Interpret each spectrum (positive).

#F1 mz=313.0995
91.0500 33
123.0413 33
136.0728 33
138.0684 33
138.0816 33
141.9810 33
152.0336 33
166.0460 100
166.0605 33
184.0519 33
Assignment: C11H18N2NaO7+; most likely C11H18N2O7 as [M+Na]+. No structure assigned. This ion alone may not settle the call. (p = 0.92). Eluted at 378 s.
Annotated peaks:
91.0500: C2H7N2O2+
136.0728: C6H11NNaO+
152.0336: C7H6NO3+
166.0460: C6H9NNaO3+

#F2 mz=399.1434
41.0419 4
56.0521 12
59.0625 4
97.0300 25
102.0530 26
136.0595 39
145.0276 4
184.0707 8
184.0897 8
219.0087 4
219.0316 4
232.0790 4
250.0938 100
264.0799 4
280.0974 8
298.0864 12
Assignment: Composition C15H23N6O5S+; not identified further. Likely class: 5'-deoxyribonucleosides. (p = 1.00). Eluted at 384 s.
Annotated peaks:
136.0595: C4H10NO4+
184.0707: C7H10N3O3+
184.0897: C8H14N3S+
250.0938: C10H12N5O3+
264.0799: C12H14N3O2S+
298.0864: C12H16N3O4S+

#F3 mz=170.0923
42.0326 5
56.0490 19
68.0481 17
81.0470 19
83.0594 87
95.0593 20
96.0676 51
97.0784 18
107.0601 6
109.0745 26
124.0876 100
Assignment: Composition C7H12N3O2+; not identified further. (p = 1.00). Eluted at 386 s.
Annotated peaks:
42.0326: C2H4N+
56.0490: C3H6N+
68.0481: C4H6N+
83.0594: C4H7N2+ loss of C3H5NO2
95.0593: C5H7N2+ loss of C2H5NO2
107.0601: C6H7N2+ loss of CH5NO2
109.0745: C6H9N2+ loss of CH3NO2
124.0876: C6H10N3+ loss of CH2O2

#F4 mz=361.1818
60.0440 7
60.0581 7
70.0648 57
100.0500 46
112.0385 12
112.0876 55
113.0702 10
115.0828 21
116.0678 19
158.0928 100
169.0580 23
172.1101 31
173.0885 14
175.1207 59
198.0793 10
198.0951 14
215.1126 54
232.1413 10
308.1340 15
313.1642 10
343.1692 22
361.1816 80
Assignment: C13H25N6O6+; most likely C13H24N6O6 as [M+H]+. No structure assigned. Likely class: Polypeptides. (p = 0.91). Eluted at 392 s.
Annotated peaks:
60.0440: C2H6NO+
70.0648: C4H8N+
100.0500: C3H6N3O+
112.0385: C5H6NO2+
112.0876: C5H10N3+
113.0702: C5H9N2O+
158.0928: C6H12N3O2+
215.1126: C8H15N4O3+
232.1413: C8H18N5O3+
308.1340: C13H18N5O4+ loss of 2 H2O + NH3
313.1642: C12H21N6O4+ loss of CH4O2
343.1692: C13H23N6O5+ loss of H2O
361.1816: C13H25N6O6+ precursor

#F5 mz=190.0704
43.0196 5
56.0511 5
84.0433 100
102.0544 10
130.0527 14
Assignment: [M+H]+, C7H11NO5, CC(=O)NC(CCC(=O)O)C(=O)O, N-acetyl-dl-glutamic acid [level 2]. Eluted at 395 s.
Annotated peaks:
84.0433: C4H6NO+
102.0544: C4H8NO2+ loss of C3H4O3

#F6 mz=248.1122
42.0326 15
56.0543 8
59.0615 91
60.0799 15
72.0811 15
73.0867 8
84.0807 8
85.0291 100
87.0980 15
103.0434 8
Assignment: acylcarnitine; CAR 3:1;O2; C10H17NO6; [M+H]+. Eluted at 395 s.
Annotated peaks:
42.0326: C2H4N+
60.0799: C3H10N+
72.0811: C4H10N+
84.0807: C5H10N+
85.0291: C4H5O2+

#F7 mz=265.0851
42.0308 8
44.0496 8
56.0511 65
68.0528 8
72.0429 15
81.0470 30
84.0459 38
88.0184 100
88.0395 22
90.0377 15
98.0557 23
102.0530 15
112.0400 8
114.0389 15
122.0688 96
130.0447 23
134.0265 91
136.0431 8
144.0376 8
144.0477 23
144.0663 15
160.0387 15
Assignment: C9H17N2O5S+; most likely C9H16N2O5S as [M+H]+. No structure assigned. (p = 0.71). Eluted at 395 s.
Candidates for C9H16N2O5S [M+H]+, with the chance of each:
N-Acetylcystathionine, CC(=O)NC(CSCCC(N)C(=O)O)C(=O)O, p=0.44
something else, p=0.56
Annotated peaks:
44.0496: C2H6N+
72.0429: C3H6NO+
88.0395: C3H6NO2+
90.0377: C3H8NS+
112.0400: C5H6NO2+
134.0265: C4H8NO2S+
136.0431: C4H10NO2S+
144.0477: C6H10NOS+
144.0663: C6H10NO3+
160.0387: C9H6NO2+

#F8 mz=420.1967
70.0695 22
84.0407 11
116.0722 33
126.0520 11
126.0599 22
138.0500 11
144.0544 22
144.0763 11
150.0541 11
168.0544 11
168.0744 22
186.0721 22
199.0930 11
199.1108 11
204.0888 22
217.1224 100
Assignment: C17H30N3O9+; most likely C17H29N3O9 as [M+H]+. No structure assigned. (p = 0.92). Eluted at 397 s.
Candidates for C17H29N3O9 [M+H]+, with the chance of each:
CC(=O)NC1C(OC(C)C(N)C(=O)N2CCCC2C(=O)O)OC(CO)C(O)C1O (in silico), p=0.20
something else, p=0.80
Annotated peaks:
144.0544: C8H6N3+
144.0763: C5H10N3O2+
150.0541: C8H8NO2+
168.0544: C10H6N3+
186.0721: C3H12N3O6+
199.0930: C5H15N2O6+
199.1108: C14H15O+
217.1224: C14H17O2+

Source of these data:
Organism: Homo sapiens
Instrument: ABI Sciex 6600 TripleTOF
Study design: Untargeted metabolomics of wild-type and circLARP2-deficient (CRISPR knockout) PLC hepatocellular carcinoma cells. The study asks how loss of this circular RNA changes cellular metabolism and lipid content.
Material: Cultured cells
Genotype: circLARP2 knockout
Strain: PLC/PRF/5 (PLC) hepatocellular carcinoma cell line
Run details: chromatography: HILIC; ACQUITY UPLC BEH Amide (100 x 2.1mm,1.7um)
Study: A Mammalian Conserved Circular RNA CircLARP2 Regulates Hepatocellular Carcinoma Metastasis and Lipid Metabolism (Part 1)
